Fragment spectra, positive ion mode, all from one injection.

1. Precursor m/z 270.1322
81.0703 (120, C6H9+), 85.0652 (175, C5H9O+), 93.0701 (87, C7H9+), 95.0858 (136, C7H11+), 107.0856 (125, C8H11+), 109.1013 (111, C8H13+), 119.0856 (96, C9H11+), 121.1010 (88, C9H13+), 128.0705 (999, C6H10NO2+), 131.0856 (119, C10H11+), 133.1011 (88, C10H13+), 147.1164 (83, C11H15+), 149.0956 (86, C10H13O+), 157.1008 (133, C12H13+), 169.1006 (100), 172.0601 (269, C7H10NO4+), 175.0751 (111, C11H11O2+), 177.0906 (135, C11H13O2+), 195.1171 (218), 206.1171 (935, C12H16NO2+), 207.1386 (92), 208.1327 (783, C12H18NO2+), 209.1350 (101), 211.1478 (131), 224.1276 (158, C12H18NO3+), 234.1119 (888, C13H16NO3+), 235.1682 (106), 252.1226 (247, C13H18NO4+)
Call: C13H20NO5+; most likely C13H19NO5 as [M+H]+. No structure assigned. Estimated probability 0.74. Elutes at 8.3 min.

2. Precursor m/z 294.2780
67.0548 (156, C5H7+), 68.0501 (166, C4H6N+), 69.0340 (435, C4H5O+), 69.0704 (203, C5H9+), 79.0547 (153, C6H7+), 81.0703 (307, C6H9+), 83.0859 (135, C6H11+), 86.0604 (913, C4H8NO+), 87.0444 (401), 91.0545 (127, C7H7+), 93.0700 (148, C7H9+), 95.0858 (446, C7H11+), 105.0700 (189, C8H9+), 107.0856 (139, C8H11+), 109.0649 (244, C7H9O+), 109.1012 (278, C8H13+), 119.0856 (131, C9H11+), 120.0807 (591, C8H10N+), 121.1013 (122, C9H13+), 133.1009 (176, C10H13+), 135.1165 (118, C10H15+), 147.1165 (140, C11H15+), 157.0491 (499), 229.1580 (211), 231.1379 (220), 264.2675 (253, C18H34N+), 276.2678 (147, C19H34N+), 294.2782 (999, precursor)
Call: Composition C19H36NO+; not identified further. Estimated probability 0.97. Elutes at 8.2 min.

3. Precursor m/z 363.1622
69.0341 (999, C4H5O+), 70.0374 (27), 87.0445 (370, C4H7O2+), 95.0861 (26), 105.0549 (33), 107.0856 (35), 119.0859 (24), 155.0707 (30), 201.0907 (97, C13H13O2+), 223.1131 (30), 229.1225 (27), 239.1430 (37), 253.1586 (42), 257.1530 (48), 263.1430 (24), 265.1580 (38), 271.1698 (41), 281.1528 (82), 283.1701 (74), 299.1650 (94), 301.1783 (51), 311.1637 (27), 317.1733 (55), 327.1574 (110), 328.1595 (45), 329.1730 (161), 345.1676 (63), 347.1836 (40)
Call: C16H27O9+; most likely C16H26O9 as [M+H]+. No structure assigned. Estimated probability 0.90. Elutes at 8.3 min.
Chance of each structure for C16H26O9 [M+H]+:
CC(O)CC(=O)OC(C)CC(=O)OC(C)CC(=O)OC(C)CC(=O)O: 0.49
none of these: 0.51

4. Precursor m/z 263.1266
81.0703 (157, C6H9+), 83.0495 (148, C5H7O+), 95.0858 (218, C7H11+), 101.0599 (355, C5H9O2+), 105.0702 (133, C8H9+), 107.0858 (174, C8H11+), 109.1014 (167, C8H13+), 111.0807 (174, C7H11O+), 117.0694 (227, C9H9+), 119.0857 (135, C9H11+), 121.1012 (175, C9H13+), 123.0804 (226, C8H11O+), 131.0854 (148, C10H11+), 145.0645 (229, C10H9O+), 145.1010 (131, C11H13+), 149.0961 (144, C10H13O+), 151.0749 (236, C9H11O2+), 159.1169 (131, C12H15+), 163.0749 (443, C10H11O2+), 181.1223 (150, C11H17O2+), 199.1120 (177, C14H15O+), 199.1481 (153), 217.1215 (322, C14H17O2+), 217.1578 (241), 245.0453 (146), 245.1170 (270, C15H17O3+), 245.1534 (320), 263.1279 (999, precursor)
Call: Composition C15H19O4+; not identified further. Possibly formed in the source. Estimated probability 1.00. Elutes at 8.4 min.

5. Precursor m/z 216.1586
57.0706 (999, C4H9+), 69.0704 (232, C5H9+), 71.0496 (81, C4H7O+), 72.0449 (109, C3H6NO+), 81.0704 (89, C6H9+), 83.0496 (120, C5H7O+), 90.0553 (605, C3H8NO2+), 95.0493 (222, C6H7O+), 95.0856 (129, C7H11+), 99.0443 (195, C5H7O2+), 107.0856 (155, C8H11+), 109.1013 (165, C8H13+), 111.0442 (157, C6H7O2+), 111.1169 (126, C8H15+), 119.0857 (91, C9H11+), 131.0856 (184, C10H11+), 133.1013 (109, C10H13+), 135.1166 (82, C10H15+), 153.0906 (284, C9H13O2+), 155.0701 (251), 157.1008 (76), 163.0755 (103), 163.1112 (77, C11H15O+), 171.1166 (90), 173.0807 (244), 181.1223 (132, C11H17O2+), 198.1490 (101, C11H20NO2+), 199.1488 (78)
Call: Composition C11H22NO3+; not identified further. Estimated probability 0.99. Elutes at 8.2 min.

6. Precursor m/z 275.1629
81.0703 (288, C6H9+), 93.0703 (209, C7H9+), 95.0858 (586, C7H11+), 105.0699 (177, C8H9+), 107.0856 (348, C8H11+), 109.1012 (377, C8H13+), 111.0805 (205, C7H11O+), 119.0853 (263, C9H11+), 121.1011 (450, C9H13+), 131.0854 (278, C10H11+), 133.1009 (240, C10H13+), 139.0750 (220, C8H11O2+), 147.0799 (304, C10H11O+), 169.1009 (243, C13H13+), 173.0961 (430, C12H13O+), 195.1382 (332, C12H19O2+), 197.1318 (210, C15H17+), 211.1476 (347, C16H19+), 215.1063 (220, C14H15O2+), 221.1527 (192, C14H21O2+), 223.1322 (749, C13H19O3+), 223.1674 (178), 229.1238 (181), 229.1581 (720, C16H21O+), 229.1929 (193), 257.1177 (176), 257.1536 (333, C17H21O2+), 275.1641 (999, precursor)
Call: Composition C17H23O3+; not identified further. Estimated probability 1.00. Elutes at 8.3 min.

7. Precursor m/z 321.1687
81.0703 (307, C6H9+), 85.0651 (310, C5H9O+), 95.0858 (456, C7H11+), 107.0855 (348, C8H11+), 109.1014 (293, C8H13+), 119.0857 (235, C9H11+), 131.0857 (230, C10H11+), 145.0648 (225, C10H9O+), 159.1169 (299, C12H15+), 163.0750 (513, C10H11O2+), 171.1170 (242, C13H15+), 211.1122 (274, C15H15O+), 213.1279 (228, C15H17O+), 215.1069 (240, C14H15O2+), 225.1274 (272, C16H17O+), 227.1062 (324, C15H15O2+), 229.1220 (251, C15H17O2+), 229.1582 (899, C16H21O+), 239.1430 (482, C17H19O+), 243.1376 (284, C16H19O2+), 257.1170 (303, C16H17O3+), 257.1532 (999, C17H21O2+), 267.1378 (372, C18H19O2+), 275.1634 (338, C17H23O3+), 285.1486 (345, C18H21O3+), 285.1850 (454), 303.1587 (359, C18H23O4+), 321.1678 (536, precursor)
Call: C18H25O5+; most likely C18H24O5 as [M+H]+. No structure assigned. Estimated probability 0.89. Elutes at 8.2 min.

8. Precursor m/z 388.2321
81.0703 (50, C6H9+), 95.0857 (48, C7H11+), 107.0856 (314, C8H11+), 109.0650 (45, C7H9O+), 113.0961 (67, C7H13O+), 121.1013 (42, C9H13+), 133.1013 (52, C10H13+), 141.0905 (100, C8H13O2+), 149.0955 (115, C10H13O+), 165.0911 (44, C10H13O2+), 167.1062 (999, C10H15O2+), 168.1102 (71), 175.1117 (46, C12H15O+), 201.0903 (173, C13H13O2+), 237.1120 (61), 261.1850 (127, C17H25O2+), 271.1692 (58, C18H23O2+), 274.1072 (57), 283.1685 (41), 289.1786 (372, C18H25O3+), 290.1828 (61), 291.1951 (162, C18H27O3+), 307.1553 (42, C17H23O5+), 307.1892 (965, C18H27O4+), 308.1949 (96), 317.1727 (44), 329.1725 (142), 335.1838 (167, C19H27O5+)
Call: C19H34NO7+; most likely C19H30O7 as [M+NH4]+. No structure assigned. Estimated probability 0.91. Elutes at 8.2 min.

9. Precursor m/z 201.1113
57.0706 (105, C4H9+), 67.0548 (188, C5H7+), 69.0341 (102, C4H5O+), 69.0703 (53, C5H9+), 71.0496 (62, C4H7O+), 81.0703 (123, C6H9+), 91.0545 (113, C7H7+), 93.0701 (266, C7H9+), 95.0857 (999, C7H11+), 97.0650 (56, C6H9O+), 99.0443 (69, C5H7O2+), 107.0856 (66, C8H11+), 109.0650 (52, C7H9O+), 109.1012 (529, C8H13+), 113.0597 (75, C6H9O2+), 119.0855 (530, C9H11+), 121.1010 (91, C9H13+), 131.0851 (54), 137.0957 (958, C9H13O+), 138.0992 (69), 139.1117 (54, C9H15O+), 145.1008 (168), 147.0804 (64, C10H11O+), 155.1055 (95), 159.1159 (80), 165.0905 (229, C10H13O2+), 167.1061 (104), 183.1014 (69, C10H15O3+)
Call: Composition C10H17O4+; not identified further. Estimated probability 1.00. Elutes at 8.2 min.

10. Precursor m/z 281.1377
59.0497 (47, C3H7O+), 81.0340 (726, C5H5O+), 81.0703 (123, C6H9+), 85.0289 (250, C4H5O2+), 85.0651 (57, C5H9O+), 91.0547 (45, C7H7+), 93.0702 (52, C7H9+), 95.0859 (229, C7H11+), 99.0806 (134, C6H11O+), 101.0600 (408, C5H9O2+), 105.0700 (51, C8H9+), 111.0805 (96, C7H11O+), 117.0700 (107, C9H9+), 123.0804 (999, C8H11O+), 141.0907 (832, C8H13O2+), 145.0645 (158, C10H9O+), 149.0231 (171, C8H5O3+), 149.0596 (56, C9H9O2+), 150.0263 (157), 151.0749 (108, C9H11O2+), 161.0595 (51, C10H9O2+), 163.0750 (436, C10H11O2+), 165.0545 (113, C9H9O3+), 179.0700 (49, C10H11O3+), 217.1224 (61, C14H17O2+), 245.1163 (139, C15H17O3+), 263.1273 (456, C15H19O4+), 264.1313 (58)
Call: C15H21O5+; most likely C15H20O5 as [M+H]+. No structure assigned. Estimated probability 0.90. Elutes at 8.4 min.

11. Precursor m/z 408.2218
69.0341 (999, C4H5O+), 81.0704 (158, C6H9+), 87.0443 (395, C4H7O2+), 93.0700 (82, C7H9+), 95.0858 (198, C7H11+), 97.0649 (93, C6H9O+), 105.0702 (87, C8H9+), 107.0856 (185, C8H11+), 109.1014 (186, C8H13+), 111.0806 (172, C7H11O+), 125.0599 (203, C7H9O2+), 125.0958 (85, C8H13O+), 139.0747 (145, C8H11O2+), 143.0701 (201, C7H11O3+), 151.0749 (96, C9H11O2+), 153.0546 (93, C8H9O3+), 155.0698 (215, C8H11O3+), 157.0857 (220, C8H13O3+), 171.1015 (167, C9H15O3+), 175.0963 (103, C8H15O4+), 199.0963 (199, C10H15O4+), 213.1110 (489), 217.1062 (385, C10H17O5+), 227.1275 (240, C12H19O4+), 231.1215 (448), 245.1371 (349), 373.1855 (95, C18H29O8+), 390.2623 (85)
Call: C18H34NO9+; most likely C18H30O9 as [M+NH4]+. No structure assigned. Estimated probability 0.90. Elutes at 8.2 min.

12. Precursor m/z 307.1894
81.0704 (227, C6H9+), 93.0704 (270, C7H9+), 95.0859 (510, C7H11+), 107.0857 (522, C8H11+), 119.0858 (261, C9H11+), 124.0391 (473), 133.1013 (299, C10H13+), 149.0964 (273, C10H13O+), 159.1169 (218, C12H15+), 166.0857 (399), 167.1064 (445, C10H15O2+), 175.1109 (311, C12H15O+), 192.1019 (322), 197.1324 (358, C15H17+), 215.1428 (807, C15H19O+), 217.1581 (536, C15H21O+), 243.1381 (784, C16H19O2+), 243.1744 (391, C17H23O+), 247.1696 (258, C16H23O2+), 255.1376 (999, C17H19O2+), 261.1478 (435, C16H21O3+), 261.1850 (453, C17H25O2+), 271.1695 (289, C18H23O2+), 273.1481 (837, C17H21O3+), 288.1606 (336), 289.1798 (883, C18H25O3+), 291.1221 (433), 307.1903 (522, precursor)
Call: Composition C18H27O4+; not identified further. Estimated probability 0.98. Elutes at 8.3 min.

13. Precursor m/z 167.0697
79.0547 (33), 84.9602 (25), 93.0702 (64, C7H9+), 107.0857 (187), 108.0570 (29), 109.0647 (26), 121.1011 (235), 124.0518 (97), 139.0751 (999, C8H11O2+), 140.0784 (60), 149.0231 (25), 149.0958 (46), 167.0700 (165, precursor)
Call: Composition C9H11O3+; not identified further. Estimated probability 1.00. Elutes at 8.2 min.

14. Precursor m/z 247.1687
81.0703 (239, C6H9+), 93.0702 (163, C7H9+), 95.0858 (752, C7H11+), 105.0702 (149, C8H9+), 107.0858 (184, C8H11+), 109.1012 (345, C8H13+), 119.0859 (184, C9H11+), 123.0806 (220, C8H11O+), 131.0856 (156, C10H11+), 133.1013 (152, C10H13+), 141.0907 (369, C8H13O2+), 145.1008 (222, C11H13+), 147.0805 (147, C10H11O+), 147.1167 (150, C11H15+), 149.0594 (223, C9H9O2+), 159.0804 (145, C11H11O+), 159.1167 (184, C12H15+), 173.0961 (182, C12H13O+), 187.1122 (129, C13H15O+), 187.1483 (169, C14H19+), 201.1273 (251, C14H17O+), 201.1637 (314, C15H21+), 211.1484 (146, C16H19+), 219.1739 (145, C15H23O+), 229.1228 (192), 229.1585 (581, C16H21O+), 230.0448 (198), 247.1684 (999, precursor)
Call: Composition C16H23O2+; not identified further. Estimated probability 0.99. Possibly an in-source product of scan 12. Elutes at 8.3 min.

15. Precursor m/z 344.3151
60.0450 (999, C2H6NO+), 67.0548 (77, C5H7+), 69.0340 (732, C4H5O+), 81.0702 (108, C6H9+), 88.0760 (947, C4H10NO+), 95.0858 (176, C7H11+), 107.0857 (89, C8H11+), 109.1012 (113, C8H13+), 121.1009 (81, C9H13+), 223.1116 (112), 239.1423 (69), 240.2315 (333, C15H30NO+), 241.2350 (84), 252.2678 (71, C17H34N+), 264.2670 (82), 270.2787 (120, C17H36NO+), 271.0595 (95), 273.1847 (80), 281.1531 (210), 282.2784 (733, C18H36NO+), 283.2816 (80), 285.1826 (88), 299.1632 (97), 300.2886 (571, C18H38NO2+), 303.1940 (105), 326.3040 (68, C20H40NO2+), 327.1565 (185), 344.3156 (118, precursor)
Call: C20H42NO3+; most likely C20H41NO3 as [M+H]+. No structure assigned. Estimated probability 0.77. Elutes at 8.4 min.

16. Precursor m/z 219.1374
69.0341 (262, C4H5O+), 73.0653 (339, C4H9O+), 81.0703 (237, C6H9+), 83.0860 (280, C6H11+), 87.0444 (299, C4H7O2+), 93.0702 (218, C7H9+), 95.0858 (423, C7H11+), 105.0701 (244, C8H9+), 107.0492 (617, C7H7O+), 107.0856 (329, C8H11+), 109.1011 (285, C8H13+), 119.0855 (404, C9H11+), 121.0647 (395, C8H9O+), 121.1012 (252, C9H13+), 135.0801 (999, C9H11O+), 137.0957 (542, C9H13O+), 139.1117 (209, C9H15O+), 145.1008 (539, C11H13+), 157.1221 (223), 159.1165 (547, C12H15+), 163.0383 (221), 163.0750 (240, C10H11O2+), 173.1318 (470, C13H17+), 177.0179 (275), 191.1429 (255, C13H19O+), 201.1270 (224, C14H17O+), 201.1632 (432), 219.1371 (754, precursor)
Call: Composition C14H19O2+; not identified further. Estimated probability 0.99. Elutes at 8.3 min.

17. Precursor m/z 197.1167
57.0706 (37), 67.0550 (72, C5H7+), 79.0547 (35), 81.0703 (237, C6H9+), 93.0702 (109, C7H9+), 95.0494 (999, C6H7O+), 95.0859 (157, C7H11+), 99.0443 (46, C5H7O2+), 105.0703 (80, C8H9+), 107.0861 (103, C8H11+), 109.0286 (77, C6H5O2+), 109.0652 (44, C7H9O+), 109.1012 (185, C8H13+), 119.0854 (35), 121.1012 (84, C9H13+), 123.0805 (100, C8H11O+), 133.1010 (150, C10H13+), 137.0595 (43, C8H9O2+), 137.0961 (116, C9H13O+), 137.1326 (39), 151.0756 (80, C9H11O2+), 151.1112 (311, C10H15O+), 161.0963 (86, C11H13O+), 161.1324 (41), 179.0709 (146), 179.1062 (319, C11H15O2+), 179.1434 (43), 197.1154 (159, precursor)
Call: Composition C11H17O3+; not identified further. Estimated probability 0.99. Elutes at 8.2 min.

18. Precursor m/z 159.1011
55.0549 (23), 57.0706 (91, C4H9+), 67.0547 (49, C5H7+), 71.0497 (999, C4H7O+), 72.0529 (36), 81.0703 (49, C6H9+), 95.0859 (240, C7H11+), 97.1013 (89, C7H13+), 102.0917 (45), 113.0601 (26), 113.9638 (21), 117.0700 (67), 125.0964 (21), 131.0854 (89), 141.0909 (102, C8H13O2+), 143.1062 (107)
Call: C8H15O3+; most likely C8H14O3 as [M+H]+. No structure assigned. Estimated probability 0.98. Elutes at 8.3 min.

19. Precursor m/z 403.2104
67.0549 (110, C5H7+), 81.0705 (141, C6H9+), 93.0701 (163, C7H9+), 95.0857 (168, C7H11+), 107.0857 (159, C8H11+), 109.1012 (130, C8H13+), 111.0805 (999, C7H11O+), 119.0855 (98, C9H11+), 121.1012 (128, C9H13+), 125.0959 (97, C8H13O+), 135.1166 (118, C10H15+), 151.0749 (127, C9H11O2+), 167.1061 (127, C10H15O2+), 175.1483 (95, C13H19+), 177.0908 (123, C11H13O2+), 191.0697 (133, C11H11O3+), 191.1070 (117, C12H15O2+), 205.0856 (185, C12H13O3+), 215.1066 (175, C14H15O2+), 217.0856 (182, C13H13O3+), 217.1213 (111, C14H17O2+), 227.1069 (95, C15H15O2+), 231.1008 (154, C14H15O3+), 245.1168 (128, C15H17O3+), 269.1163 (209, C17H17O3+), 303.1947 (99, C19H27O3+), 385.1992 (401, C23H29O5+), 386.2021 (112)
Call: Composition C23H31O6+; not identified further. Estimated probability 0.98. Elutes at 8.3 min.

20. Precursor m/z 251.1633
59.0497 (87, C3H7O+), 67.0548 (374, C5H7+), 79.0547 (252, C6H7+), 81.0703 (206, C6H9+), 83.0496 (101, C5H7O+), 85.0652 (999, C5H9O+), 93.0702 (129, C7H9+), 95.0858 (139, C7H11+), 99.0807 (125, C6H11O+), 105.0701 (260, C8H9+), 107.0857 (367, C8H11+), 109.1013 (121, C8H13+), 111.0441 (218, C6H7O2+), 121.1014 (153, C9H13+), 125.0962 (97, C8H13O+), 131.0853 (217, C10H11+), 135.0801 (100, C9H11O+), 145.1009 (237, C11H13+), 147.1167 (124, C11H15+), 149.0231 (208), 149.0959 (187, C10H13O+), 151.0751 (214, C9H11O2+), 177.0908 (261, C11H13O2+), 187.1478 (308, C14H19+), 205.1582 (279, C14H21O+), 215.1431 (152, C15H19O+), 233.1531 (304, C15H21O2+), 251.1609 (219)
Call: C15H23O3+; most likely C15H22O3 as [M+H]+. No structure assigned. Estimated probability 0.79. Elutes at 8.4 min.

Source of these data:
The study covers: Bacteria, Fungi
MS platform: Q Exactive Plus
Preparation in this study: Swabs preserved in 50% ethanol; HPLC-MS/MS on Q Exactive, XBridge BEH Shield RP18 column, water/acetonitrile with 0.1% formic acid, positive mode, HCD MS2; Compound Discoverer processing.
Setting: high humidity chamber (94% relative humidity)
Material: building material coupon swab
Title: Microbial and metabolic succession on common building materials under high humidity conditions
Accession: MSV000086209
